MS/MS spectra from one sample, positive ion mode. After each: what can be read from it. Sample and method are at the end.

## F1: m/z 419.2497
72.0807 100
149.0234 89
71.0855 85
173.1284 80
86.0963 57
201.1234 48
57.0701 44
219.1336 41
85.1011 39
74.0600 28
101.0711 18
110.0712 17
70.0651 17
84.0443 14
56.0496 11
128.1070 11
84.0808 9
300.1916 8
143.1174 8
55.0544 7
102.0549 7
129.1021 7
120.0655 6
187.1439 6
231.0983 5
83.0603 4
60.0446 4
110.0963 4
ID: Ion C18H35N4O7+, likely [M+H]+ of C18H34N4O7; structure open. (p = 0.97). Eluted at 3.0 min.
Peak formulas, by exact mass: 55.0544 = C4H7+ | 56.0496 = C3H6N+ | 57.0701 = C4H9+ | 60.0446 = C2H6NO+ | 70.0651 = C4H8N+ | 71.0855 = C5H11+ | 72.0807 = C4H10N+ | 74.0600 = C3H8NO+ | 83.0603 = C4H7N2+ | 84.0443 = C4H6NO+ | 84.0808 = C5H10N+ | 85.1011 = C6H13+ | 86.0963 = C5H12N+ | 101.0711 = C4H9N2O+ | 102.0549 = C4H8NO2+ | 110.0712 = C5H8N3+ | 120.0655 = C4H10NO3+ | 128.1070 = C7H14NO+ | 129.1021 = C6H13N2O+ | 143.1174 = C7H15N2O+ | 149.0234 = C8H5O3+ | 173.1284 = C8H17N2O2+ | 187.1439 = C9H19N2O2+ | 201.1234 = C9H17N2O3+ | 219.1336 = C9H19N2O4+ | 231.0983 = C9H15N2O5+ | 300.1916 = C14H26N3O4+

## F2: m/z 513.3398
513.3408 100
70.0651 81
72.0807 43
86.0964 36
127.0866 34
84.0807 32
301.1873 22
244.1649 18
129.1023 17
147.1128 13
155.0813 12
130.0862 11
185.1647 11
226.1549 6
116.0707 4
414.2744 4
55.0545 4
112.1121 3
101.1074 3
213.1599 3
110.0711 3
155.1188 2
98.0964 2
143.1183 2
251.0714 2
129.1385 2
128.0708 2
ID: Ion C24H45N6O6+, likely [M+H]+ of C24H44N6O6; structure open. Class: Polypeptides. (p = 0.96). Eluted at 3.0 min.
Peak formulas, by exact mass: 55.0545 = C4H7+ | 70.0651 = C4H8N+ | 72.0807 = C4H10N+ | 84.0807 = C5H10N+ | 86.0964 = C5H12N+ | 112.1121 = C7H14N+ | 116.0707 = C5H10NO2+ | 127.0866 = C6H11N2O+ | 129.1023 = C6H13N2O+ | 130.0862 = C6H12NO2+ | 147.1128 = C6H15N2O2+ | 155.0813 = C7H11N2O2+ | 185.1647 = C10H21N2O+ | 226.1549 = C11H20N3O2+ | 244.1649 = C11H22N3O3+ | 301.1873 = C13H25N4O4+ | 513.3408 = C24H45N6O6+ precursor

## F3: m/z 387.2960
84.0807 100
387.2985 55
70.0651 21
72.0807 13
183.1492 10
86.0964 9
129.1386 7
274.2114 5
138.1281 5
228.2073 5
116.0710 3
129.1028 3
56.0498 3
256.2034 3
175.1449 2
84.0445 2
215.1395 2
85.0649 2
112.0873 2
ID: Ion C19H39N4O4+, likely [M+H]+ of C19H38N4O4; structure open. Class: Carboxylic acids and derivatives. (p = 0.95). Eluted at 3.1 min.
Peak formulas, by exact mass: 70.0651 = C4H8N+ | 72.0807 = C4H10N+ | 84.0807 = C5H10N+ | 86.0964 = C5H12N+ | 129.1386 = C7H17N2+ | 138.1281 = C9H16N+ | 183.1492 = C10H19N2O+ | 228.2073 = C12H26N3O+ | 274.2114 = C13H28N3O3+ | 387.2985 = C19H39N4O4+ precursor

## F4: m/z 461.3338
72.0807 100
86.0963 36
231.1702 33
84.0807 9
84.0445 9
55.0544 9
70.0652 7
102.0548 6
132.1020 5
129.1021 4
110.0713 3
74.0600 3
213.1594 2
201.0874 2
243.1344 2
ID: Composition C22H45N4O6+; not identified further. Class: Carboxylic acids and derivatives. (p = 0.98). Eluted at 3.3 min.
Structure candidates for C11H22N2O3 [2M+H]+, most likely first: 0.19 ValylIsoleucine, CCC(C)C(NC(=O)C(N)C(C)C)C(=O)O | 0.12 Valylleucine, CC(C)CC(NC(=O)C(N)C(C)C)C(=O)O | 0.69 none of these
Peak formulas, by exact mass: 55.0544 = C4H7+ | 70.0652 = C4H8N+ | 72.0807 = C4H10N+ | 84.0445 = C4H6NO+ | 84.0807 = C5H10N+ | 86.0963 = C5H12N+ | 102.0548 = C4H8NO2+ | 129.1021 = C6H13N2O+ | 132.1020 = C6H14NO2+ | 231.1702 = C11H23N2O3+

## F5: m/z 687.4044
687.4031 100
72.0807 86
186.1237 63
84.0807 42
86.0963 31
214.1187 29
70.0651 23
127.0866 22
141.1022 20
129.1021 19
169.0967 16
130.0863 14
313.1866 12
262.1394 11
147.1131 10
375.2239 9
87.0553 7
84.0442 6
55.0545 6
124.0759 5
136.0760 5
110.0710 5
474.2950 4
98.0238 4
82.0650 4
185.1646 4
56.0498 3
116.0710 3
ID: Ion C30H55N8O10+, likely [M+H]+ of C30H54N8O10; structure open. Class: Peptidomimetics. (p = 0.98). Eluted at 3.3 min.
Peak formulas, by exact mass: 55.0545 = C4H7+ | 70.0651 = C4H8N+ | 72.0807 = C4H10N+ | 82.0650 = C5H8N+ | 84.0442 = C4H6NO+ | 84.0807 = C5H10N+ | 86.0963 = C5H12N+ | 87.0553 = C3H7N2O+ | 98.0238 = C4H4NO2+ | 110.0710 = C5H8N3+ | 124.0759 = C7H10NO+ | 127.0866 = C6H11N2O+ | 129.1021 = C6H13N2O+ | 130.0863 = C6H12NO2+ | 136.0760 = C8H10NO+ | 141.1022 = C7H13N2O+ | 147.1131 = C6H15N2O2+ | 169.0967 = C8H13N2O2+ | 185.1646 = C10H21N2O+ | 186.1237 = C8H16N3O2+ | 214.1187 = C9H16N3O3+ | 262.1394 = C10H20N3O5+ | 474.2950 = C26H40N3O5+ | 687.4031 = C30H55N8O10+ precursor

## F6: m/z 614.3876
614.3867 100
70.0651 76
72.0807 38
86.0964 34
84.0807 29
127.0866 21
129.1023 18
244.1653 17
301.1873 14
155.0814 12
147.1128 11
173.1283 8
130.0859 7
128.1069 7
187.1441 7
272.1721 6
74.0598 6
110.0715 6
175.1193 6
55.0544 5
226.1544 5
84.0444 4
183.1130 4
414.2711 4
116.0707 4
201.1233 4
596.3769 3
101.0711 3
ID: Ion C28H52N7O8+, likely [M+H]+ of C28H51N7O8; structure open. Class: Polypeptides. (p = 0.97). Eluted at 3.4 min.
Structure candidates for C28H51N7O8 [M+H]+, most likely first: 0.14 CC(C)CC(NC(=O)C(NC(=O)C(N)C(C)C)C(C)O)C(=O)NCC(=O)N1CCCC1C(=O)NC(CCCCN)C(=O)O (in silico) | 0.86 none of these
Peak formulas, by exact mass: 55.0544 = C4H7+ | 70.0651 = C4H8N+ | 72.0807 = C4H10N+ | 74.0598 = C3H8NO+ | 84.0444 = C4H6NO+ | 84.0807 = C5H10N+ | 86.0964 = C5H12N+ | 101.0711 = C4H9N2O+ | 110.0715 = C5H8N3+ | 116.0707 = C5H10NO2+ | 127.0866 = C6H11N2O+ | 128.1069 = C7H14NO+ | 129.1023 = C6H13N2O+ | 130.0859 = C6H12NO2+ | 147.1128 = C6H15N2O2+ | 155.0814 = C7H11N2O2+ | 173.1283 = C8H17N2O2+ | 175.1193 = C6H15N4O2+ | 183.1130 = C9H15N2O2+ | 187.1441 = C9H19N2O2+ | 201.1233 = C9H17N2O3+ | 226.1544 = C11H20N3O2+ | 244.1653 = C11H22N3O3+ | 272.1721 = C11H22N5O3+ | 301.1873 = C13H25N4O4+ | 414.2711 = C19H36N5O5+ | 596.3769 = C28H50N7O7+ (H2O lost) | 614.3867 = C28H52N7O8+ precursor

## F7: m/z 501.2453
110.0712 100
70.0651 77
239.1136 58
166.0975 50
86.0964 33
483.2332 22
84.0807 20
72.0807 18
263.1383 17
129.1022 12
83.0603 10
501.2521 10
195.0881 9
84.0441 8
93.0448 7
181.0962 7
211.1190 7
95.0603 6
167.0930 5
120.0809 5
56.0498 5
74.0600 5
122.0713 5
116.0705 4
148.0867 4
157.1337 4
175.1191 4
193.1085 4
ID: Ion C24H33N6O6+, likely [M+H]+ of C24H32N6O6; structure open. Class: Polypeptides. (p = 0.98). Eluted at 3.4 min.
Structure candidates for C24H32N6O6 [M+H]+, most likely first: 0.21 CC(O)C(NC(=O)C(N)Cc1cnc[nH]1)C(=O)N1CCCC1C(=O)NC(Cc1ccccc1)C(=O)O (in silico) | 0.79 none of these
Peak formulas, by exact mass: 56.0498 = C3H6N+ | 70.0651 = C4H8N+ | 72.0807 = C4H10N+ | 74.0600 = C3H8NO+ | 83.0603 = C4H7N2+ | 84.0441 = C4H6NO+ | 84.0807 = C5H10N+ | 86.0964 = C5H12N+ | 93.0448 = C5H5N2+ | 95.0603 = C5H7N2+ | 110.0712 = C5H8N3+ | 116.0705 = C5H10NO2+ | 120.0809 = C8H10N+ | 122.0713 = C6H8N3+ | 129.1022 = C6H13N2O+ | 166.0975 = C8H12N3O+ | 167.0930 = C7H11N4O+ | 181.0962 = C9H13N2O2+ | 195.0881 = C8H11N4O2+ | 211.1190 = C9H15N4O2+ | 239.1136 = C10H15N4O3+ | 263.1383 = C14H19N2O3+ | 483.2332 = C24H31N6O5+ (H2O lost)

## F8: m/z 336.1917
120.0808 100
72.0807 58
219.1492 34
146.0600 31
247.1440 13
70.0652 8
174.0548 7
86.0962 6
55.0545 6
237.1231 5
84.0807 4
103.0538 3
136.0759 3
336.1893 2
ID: Ion C17H26N3O4+, likely [M+H]+ of C17H25N3O4; structure open. (p = 0.97). Eluted at 3.5 min.
Structure candidates for C17H25N3O4 [M+H]+, most likely first: 0.45 Phe-Val-Ala, CC(NC(=O)C(NC(=O)C(N)Cc1ccccc1)C(C)C)C(=O)O | 0.08 Phe-Ala-Val, CC(NC(=O)C(N)Cc1ccccc1)C(=O)NC(C(=O)O)C(C)C | 0.47 none of these
Peak formulas, by exact mass: 55.0545 = C4H7+ | 70.0652 = C4H8N+ | 72.0807 = C4H10N+ | 86.0962 = C5H12N+ | 120.0808 = C8H10N+ | 146.0600 = C9H8NO+ | 174.0548 = C10H8NO2+ | 219.1492 = C13H19N2O+ | 237.1231 = C12H17N2O3+ (C5H9NO lost) | 247.1440 = C14H19N2O2+ (C3H7NO2 lost) | 336.1893 = C17H26N3O4+ precursor

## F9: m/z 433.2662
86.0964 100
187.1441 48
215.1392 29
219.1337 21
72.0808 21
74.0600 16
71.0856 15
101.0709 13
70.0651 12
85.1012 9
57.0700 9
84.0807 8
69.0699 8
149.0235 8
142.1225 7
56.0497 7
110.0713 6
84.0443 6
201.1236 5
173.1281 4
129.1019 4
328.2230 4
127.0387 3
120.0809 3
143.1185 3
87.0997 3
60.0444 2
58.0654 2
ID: Ion C19H37N4O7+, likely [M+H]+ of C19H36N4O7; structure open. Class: Polypeptides. (p = 0.94). Eluted at 3.6 min.
Peak formulas, by exact mass: 56.0497 = C3H6N+ | 57.0700 = C4H9+ | 69.0699 = C5H9+ | 70.0651 = C4H8N+ | 71.0856 = C5H11+ | 72.0808 = C4H10N+ | 74.0600 = C3H8NO+ | 84.0443 = C4H6NO+ | 84.0807 = C5H10N+ | 85.1012 = C6H13+ | 86.0964 = C5H12N+ | 101.0709 = C4H9N2O+ | 110.0713 = C5H8N3+ | 142.1225 = C8H16NO+ | 149.0235 = C8H5O3+ | 173.1281 = C8H17N2O2+ | 187.1441 = C9H19N2O2+ | 201.1236 = C9H17N2O3+ | 215.1392 = C10H19N2O3+ | 219.1337 = C9H19N2O4+

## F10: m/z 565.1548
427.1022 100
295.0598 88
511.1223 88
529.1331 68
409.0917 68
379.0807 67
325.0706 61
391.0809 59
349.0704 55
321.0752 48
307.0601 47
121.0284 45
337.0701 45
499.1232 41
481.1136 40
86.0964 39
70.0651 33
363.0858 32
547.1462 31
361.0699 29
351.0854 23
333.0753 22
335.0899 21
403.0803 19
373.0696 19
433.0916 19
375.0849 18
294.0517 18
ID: [M+H]+, C26H28O14, O=c1cc(-c2ccc(O)cc2)oc2c(C3OC(CO)C(O)C(O)C3O)c(O)c(C3OCC(O)C(O)C3O)c(O)c12, Isoschaftoside [level 2] Ambiguous: Schaftoside (O=c1cc(-c2ccc(O)cc2)oc2c(C3OCC(O)C(O)C3O)c(O)c(C3OC(CO)C(O)C(O)C3O)c(O)c12) fits too. Compound class: Flavonoids. Eluted at 3.8 min.
Peak formulas, by exact mass: 121.0284 = C7H5O2+ | 294.0517 = C17H10O5+• | 295.0598 = C17H11O5+ | 307.0601 = C18H11O5+ | 321.0752 = C19H13O5+ | 325.0706 = C18H13O6+ | 335.0899 = C20H15O5+ | 337.0701 = C19H13O6+ | 351.0854 = C20H15O6+ | 403.0803 = C23H15O7+ | 427.1022 = C22H19O9+ | 433.0916 = C24H17O8+ | 481.1136 = C25H21O10+ (CH8O4 lost) | 499.1232 = C25H23O11+ (CH6O3 lost) | 511.1223 = C26H23O11+ (3 H2O lost) | 529.1331 = C26H25O12+ (2 H2O lost) | 547.1462 = C26H27O13+ (H2O lost)

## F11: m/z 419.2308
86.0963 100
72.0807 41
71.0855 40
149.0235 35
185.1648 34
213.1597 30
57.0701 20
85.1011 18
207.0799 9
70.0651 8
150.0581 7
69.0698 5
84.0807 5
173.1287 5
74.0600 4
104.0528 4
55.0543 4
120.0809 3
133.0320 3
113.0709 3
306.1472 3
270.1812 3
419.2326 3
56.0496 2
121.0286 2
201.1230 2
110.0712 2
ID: Ion C18H35N4O5S+, likely [M+H]+ of C18H34N4O5S; structure open. Class: Polypeptides. (p = 0.96). Eluted at 3.8 min.
Structure candidates for C18H34N4O5S [M+H]+, most likely first: 0.11 CCC(C)C(N)C(=O)NC(C(=O)NCC(=O)NC(CCSC)C(=O)O)C(C)C (in silico) | 0.89 none of these
Peak formulas, by exact mass: 57.0701 = C4H9+ | 69.0698 = C5H9+ | 70.0651 = C4H8N+ | 71.0855 = C5H11+ | 72.0807 = C4H10N+ | 84.0807 = C5H10N+ | 85.1011 = C6H13+ | 86.0963 = C5H12N+ | 149.0235 = C8H5O3+ | 150.0581 = C5H12NO2S+ | 173.1287 = C8H17N2O2+ | 185.1648 = C10H21N2O+ | 213.1597 = C11H21N2O2+ | 419.2326 = C18H35N4O5S+ precursor

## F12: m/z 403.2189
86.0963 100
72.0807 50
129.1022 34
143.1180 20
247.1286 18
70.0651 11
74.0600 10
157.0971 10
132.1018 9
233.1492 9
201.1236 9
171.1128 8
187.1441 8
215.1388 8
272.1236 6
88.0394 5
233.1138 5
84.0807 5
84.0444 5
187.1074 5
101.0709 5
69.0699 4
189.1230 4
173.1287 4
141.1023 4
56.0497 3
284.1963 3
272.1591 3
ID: Ion C17H31N4O7+, likely [M+H]+ of C17H30N4O7; structure open. Class: Polypeptides. (p = 0.99). Eluted at 3.8 min.
Peak formulas, by exact mass: 69.0699 = C5H9+ | 70.0651 = C4H8N+ | 72.0807 = C4H10N+ | 74.0600 = C3H8NO+ | 84.0444 = C4H6NO+ | 84.0807 = C5H10N+ | 86.0963 = C5H12N+ | 88.0394 = C3H6NO2+ | 101.0709 = C4H9N2O+ | 129.1022 = C6H13N2O+ | 132.1018 = C6H14NO2+ | 143.1180 = C7H15N2O+ | 157.0971 = C7H13N2O2+ | 171.1128 = C8H15N2O2+ | 187.1074 = C8H15N2O3+ | 187.1441 = C9H19N2O2+ | 201.1236 = C9H17N2O3+ | 215.1388 = C10H19N2O3+ | 233.1138 = C9H17N2O5+ | 233.1492 = C10H21N2O4+ | 247.1286 = C10H19N2O5+ | 272.1236 = C11H18N3O5+

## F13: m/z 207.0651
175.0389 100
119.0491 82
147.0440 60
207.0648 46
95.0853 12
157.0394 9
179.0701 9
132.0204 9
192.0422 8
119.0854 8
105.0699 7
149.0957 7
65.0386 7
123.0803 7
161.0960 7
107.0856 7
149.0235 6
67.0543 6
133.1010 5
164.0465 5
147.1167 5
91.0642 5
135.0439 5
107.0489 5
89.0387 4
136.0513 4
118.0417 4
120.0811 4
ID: Composition C11H11O4+; not identified further. (p = 1.00). Eluted at 3.9 min.
Peak formulas, by exact mass: 65.0386 = C5H5+ | 67.0543 = C5H7+ | 89.0387 = C7H5+ | 105.0699 = C8H9+ | 107.0489 = C7H7O+ | 107.0856 = C8H11+ (C3O4 lost) | 119.0491 = C8H7O+ (C3H4O3 lost) | 119.0854 = C9H11+ (C2O4 lost) | 123.0803 = C8H11O+ (C3O3 lost) | 135.0439 = C8H7O2+ (C3H4O2 lost) | 147.0440 = C9H7O2+ (C2H4O2 lost) | 149.0235 = C8H5O3+ (C3H6O lost) | 175.0389 = C10H7O3+ (CH4O lost) | 179.0701 = C10H11O3+ (CO lost) | 207.0648 = C11H11O4+ precursor

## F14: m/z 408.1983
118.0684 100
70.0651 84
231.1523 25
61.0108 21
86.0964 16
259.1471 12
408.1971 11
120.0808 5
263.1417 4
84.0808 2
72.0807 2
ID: Ion C17H34N3O4S2+, likely [M+H]+ of C17H33N3O4S2; structure open. Class: Carboxylic acids and derivatives. (p = 0.95). Eluted at 4.1 min.
Structure candidates for C17H33N3O4S2 [M+H]+, most likely first: 0.13 CCC(C)C(NC(=O)C(CCSC)NC)C(=O)NC(CCSC)C(=O)O (in silico) | 0.03 CNC(CCSC)C(=O)NC(CC(C)C)C(=O)NC(CCSC)C(=O)O (in silico) | 0.84 none of these
Peak formulas, by exact mass: 61.0108 = C2H5S+ | 70.0651 = C4H8N+ | 86.0964 = C5H12N+ | 118.0684 = C5H12NS+ | 120.0808 = C8H10N+ | 231.1523 = C11H23N2OS+ | 259.1471 = C12H23N2O2S+ | 408.1971 = C17H34N3O4S2+ precursor

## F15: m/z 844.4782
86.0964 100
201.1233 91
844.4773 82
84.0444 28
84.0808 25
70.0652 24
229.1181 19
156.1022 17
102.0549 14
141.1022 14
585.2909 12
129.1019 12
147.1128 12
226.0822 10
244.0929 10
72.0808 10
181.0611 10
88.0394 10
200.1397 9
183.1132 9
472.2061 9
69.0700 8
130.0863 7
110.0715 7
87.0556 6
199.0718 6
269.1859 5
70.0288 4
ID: Ion C37H66N9O13+, likely [M+H]+ of C37H65N9O13; structure open. (p = 0.94). Eluted at 4.1 min.
Peak formulas, by exact mass: 69.0700 = C5H9+ | 70.0288 = C3H4NO+ | 70.0652 = C4H8N+ | 72.0808 = C4H10N+ | 84.0444 = C4H6NO+ | 84.0808 = C5H10N+ | 86.0964 = C5H12N+ | 87.0556 = C3H7N2O+ | 88.0394 = C3H6NO2+ | 102.0549 = C4H8NO2+ | 110.0715 = C5H8N3+ | 129.1019 = C6H13N2O+ | 130.0863 = C6H12NO2+ | 141.1022 = C7H13N2O+ | 147.1128 = C6H15N2O2+ | 156.1022 = C8H14NO2+ | 181.0611 = C8H9N2O3+ | 183.1132 = C9H15N2O2+ | 200.1397 = C9H18N3O2+ | 201.1233 = C9H17N2O3+ | 226.0822 = C9H12N3O4+ | 229.1181 = C10H17N2O4+ | 244.0929 = C9H14N3O5+ | 269.1859 = C14H25N2O3+ | 585.2909 = C29H45O12+ | 844.4773 = C37H66N9O13+ precursor

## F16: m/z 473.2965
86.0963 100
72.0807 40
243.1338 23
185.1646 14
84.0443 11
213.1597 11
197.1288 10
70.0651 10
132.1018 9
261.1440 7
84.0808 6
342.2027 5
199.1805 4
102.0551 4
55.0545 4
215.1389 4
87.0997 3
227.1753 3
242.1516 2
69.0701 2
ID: Ion C22H41N4O7+, likely [M+H]+ of C22H40N4O7; structure open. (p = 0.99). Eluted at 4.3 min.
Peak formulas, by exact mass: 70.0651 = C4H8N+ | 72.0807 = C4H10N+ | 84.0443 = C4H6NO+ | 84.0808 = C5H10N+ | 86.0963 = C5H12N+ | 102.0551 = C4H8NO2+ | 132.1018 = C6H14NO2+ | 185.1646 = C10H21N2O+ | 197.1288 = C10H17N2O2+ | 199.1805 = C11H23N2O+ | 213.1597 = C11H21N2O2+ | 243.1338 = C11H19N2O4+ | 261.1440 = C11H21N2O5+ | 342.2027 = C16H28N3O5+

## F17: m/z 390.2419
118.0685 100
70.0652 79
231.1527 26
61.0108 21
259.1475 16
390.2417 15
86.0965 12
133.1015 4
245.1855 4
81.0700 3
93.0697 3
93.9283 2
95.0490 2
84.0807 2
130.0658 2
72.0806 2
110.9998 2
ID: Ion C18H36N3O4S+, likely [M+H]+ of C18H35N3O4S; structure open. Class: Carboxylic acids and derivatives. (p = 0.96). Eluted at 4.4 min.
Peak formulas, by exact mass: 61.0108 = C2H5S+ | 70.0652 = C4H8N+ | 86.0965 = C5H12N+ | 118.0685 = C5H12NS+ | 133.1015 = C10H13+ | 231.1527 = C11H23N2OS+ | 259.1475 = C12H23N2O2S+ | 390.2417 = C18H36N3O4S+ precursor

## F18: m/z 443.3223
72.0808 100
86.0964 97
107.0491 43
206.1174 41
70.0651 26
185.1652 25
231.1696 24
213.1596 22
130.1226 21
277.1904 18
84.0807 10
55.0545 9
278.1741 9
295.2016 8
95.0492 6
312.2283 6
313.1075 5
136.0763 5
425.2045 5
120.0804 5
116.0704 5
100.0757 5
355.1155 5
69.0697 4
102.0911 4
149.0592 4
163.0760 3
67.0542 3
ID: Ion C22H43N4O5+, likely [M+H]+ of C22H42N4O5; structure open. (p = 0.98). Eluted at 4.4 min.
Peak formulas, by exact mass: 55.0545 = C4H7+ | 69.0697 = C5H9+ | 70.0651 = C4H8N+ | 72.0808 = C4H10N+ | 84.0807 = C5H10N+ | 86.0964 = C5H12N+ | 95.0492 = C6H7O+ | 100.0757 = C5H10NO+ | 107.0491 = C7H7O+ | 116.0704 = C5H10NO2+ | 120.0804 = C8H10N+ | 130.1226 = C7H16NO+ | 136.0763 = C8H10NO+ | 185.1652 = C10H21N2O+ | 206.1174 = C12H16NO2+ | 213.1596 = C11H21N2O2+ | 231.1696 = C11H23N2O3+ | 295.2016 = C16H27N2O3+ | 312.2283 = C16H30N3O3+

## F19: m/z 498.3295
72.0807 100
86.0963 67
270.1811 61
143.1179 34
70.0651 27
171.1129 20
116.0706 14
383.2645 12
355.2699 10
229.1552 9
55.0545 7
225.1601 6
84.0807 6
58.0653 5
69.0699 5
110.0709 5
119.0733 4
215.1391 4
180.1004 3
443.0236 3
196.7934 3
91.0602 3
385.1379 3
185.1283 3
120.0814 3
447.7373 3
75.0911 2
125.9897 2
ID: Ion C24H44N5O6+, likely [M+H]+ of C24H43N5O6; structure open. Class: Polypeptides. (p = 0.99). Eluted at 4.5 min.
Peak formulas, by exact mass: 55.0545 = C4H7+ | 58.0653 = C3H8N+ | 69.0699 = C5H9+ | 70.0651 = C4H8N+ | 72.0807 = C4H10N+ | 84.0807 = C5H10N+ | 86.0963 = C5H12N+ | 110.0709 = C5H8N3+ | 116.0706 = C5H10NO2+ | 143.1179 = C7H15N2O+ | 171.1129 = C8H15N2O2+ | 215.1391 = C10H19N2O3+ | 225.1601 = C12H21N2O2+ | 229.1552 = C11H21N2O3+ | 270.1811 = C13H24N3O3+ | 355.2699 = C18H35N4O3+ | 383.2645 = C19H35N4O4+

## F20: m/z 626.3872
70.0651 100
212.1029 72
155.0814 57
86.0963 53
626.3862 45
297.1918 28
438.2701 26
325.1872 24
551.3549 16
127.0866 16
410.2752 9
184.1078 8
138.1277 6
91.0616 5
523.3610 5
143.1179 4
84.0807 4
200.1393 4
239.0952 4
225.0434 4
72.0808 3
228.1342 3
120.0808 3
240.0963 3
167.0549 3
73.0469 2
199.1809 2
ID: Ion C29H52N7O8+, likely [M+H]+ of C29H51N7O8; structure open. Class: Polypeptides. (p = 0.93). Eluted at 4.5 min.
Peak formulas, by exact mass: 70.0651 = C4H8N+ | 86.0963 = C5H12N+ | 127.0866 = C6H11N2O+ | 138.1277 = C9H16N+ | 143.1179 = C7H15N2O+ | 155.0814 = C7H11N2O2+ | 184.1078 = C8H14N3O2+ | 212.1029 = C9H14N3O3+ | 325.1872 = C15H25N4O4+ | 438.2701 = C21H36N5O5+ | 523.3610 = C26H47N6O5+ | 551.3549 = C27H47N6O6+ (C2H5NO2 lost) | 626.3862 = C29H52N7O8+ precursor

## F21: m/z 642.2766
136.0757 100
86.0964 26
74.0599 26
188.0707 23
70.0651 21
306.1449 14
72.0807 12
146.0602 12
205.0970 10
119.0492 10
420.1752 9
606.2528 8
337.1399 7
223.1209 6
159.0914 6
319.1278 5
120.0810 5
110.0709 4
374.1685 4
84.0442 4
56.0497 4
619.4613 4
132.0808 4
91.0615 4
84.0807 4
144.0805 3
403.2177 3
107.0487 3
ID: Ion C31H40N5O10+, likely [M+H]+ of C31H39N5O10; structure open. Class: Carboxylic acids and derivatives. (p = 0.97). Eluted at 4.5 min.
Structure candidates for C31H39N5O10 [M+H]+, most likely first: 0.21 CC(O)C(=O)NC(C(=O)NC(Cc1ccc(O)cc1)C(=O)NC(C(=O)NC(Cc1c[nH]c2ccccc12)C(=O)O)C(C)O)C(C)O (in silico) | 0.79 none of these
Peak formulas, by exact mass: 70.0651 = C4H8N+ | 72.0807 = C4H10N+ | 74.0599 = C3H8NO+ | 86.0964 = C5H12N+ | 110.0709 = C5H8N3+ | 119.0492 = C8H7O+ | 120.0810 = C8H10N+ | 136.0757 = C8H10NO+ | 146.0602 = C9H8NO+ | 159.0914 = C10H11N2+ | 188.0707 = C11H10NO2+ | 205.0970 = C11H13N2O2+ | 306.1449 = C15H20N3O4+ | 319.1278 = C16H19N2O5+ | 337.1399 = C16H21N2O6+ | 420.1752 = C20H26N3O7+

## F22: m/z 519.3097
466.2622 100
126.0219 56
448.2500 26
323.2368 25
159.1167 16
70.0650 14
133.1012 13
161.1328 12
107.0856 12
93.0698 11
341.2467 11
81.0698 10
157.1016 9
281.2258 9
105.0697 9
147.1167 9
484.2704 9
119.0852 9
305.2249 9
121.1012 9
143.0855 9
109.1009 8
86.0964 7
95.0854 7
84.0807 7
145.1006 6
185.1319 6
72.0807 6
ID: Ion C25H47N2O7S+, likely [M+NH4]+ of C25H43NO7S; structure open. (p = 0.95). Eluted at 4.6 min.
Structure candidates for C25H43NO7S [M+NH4]+, most likely first: 0.16 CC(CC(=O)NCCS(=O)(=O)O)C1CCC2C3C(O)CC4CC(O)CCC4(C)C3CC(O)C12C | 0.12 CC(CC(=O)NCCS(=O)(=O)O)C1CCC2C3C(O)C(O)C4CC(O)CCC4(C)C3CCC12C (in silico) | 0.04 CC12CCC(O)CC1CC(O)C1C2CC(O)C2(C)C(CCCC(=O)NCCS(=O)(=O)O)CCC12 | 0.68 none of these
Peak formulas, by exact mass: 70.0650 = C4H8N+ | 72.0807 = C4H10N+ | 81.0698 = C6H9+ | 84.0807 = C5H10N+ | 86.0964 = C5H12N+ | 93.0698 = C7H9+ | 95.0854 = C7H11+ | 105.0697 = C8H9+ | 107.0856 = C8H11+ | 109.1009 = C8H13+ | 119.0852 = C9H11+ | 121.1012 = C9H13+ | 126.0219 = C2H8NO3S+ | 133.1012 = C10H13+ | 143.0855 = C11H11+ | 145.1006 = C11H13+ | 147.1167 = C11H15+ | 157.1016 = C12H13+ | 159.1167 = C12H15+ | 161.1328 = C12H17+ | 185.1319 = C14H17+ | 281.2258 = C21H29+ | 305.2249 = C15H33N2O2S+ | 341.2467 = C23H33O2+ | 448.2500 = C25H38NO4S+ (H9NO3 lost) | 466.2622 = C25H40NO5S+ (2 H2O + NH3 lost)

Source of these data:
Organism: Mus musculus
Mass spectrometer: Q Exactive
Study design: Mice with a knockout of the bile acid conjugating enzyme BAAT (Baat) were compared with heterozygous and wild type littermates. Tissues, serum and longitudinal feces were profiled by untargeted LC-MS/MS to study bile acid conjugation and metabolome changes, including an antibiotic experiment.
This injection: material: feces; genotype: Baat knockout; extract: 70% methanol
Dataset: BAAT knockout mouse metabolome
Repository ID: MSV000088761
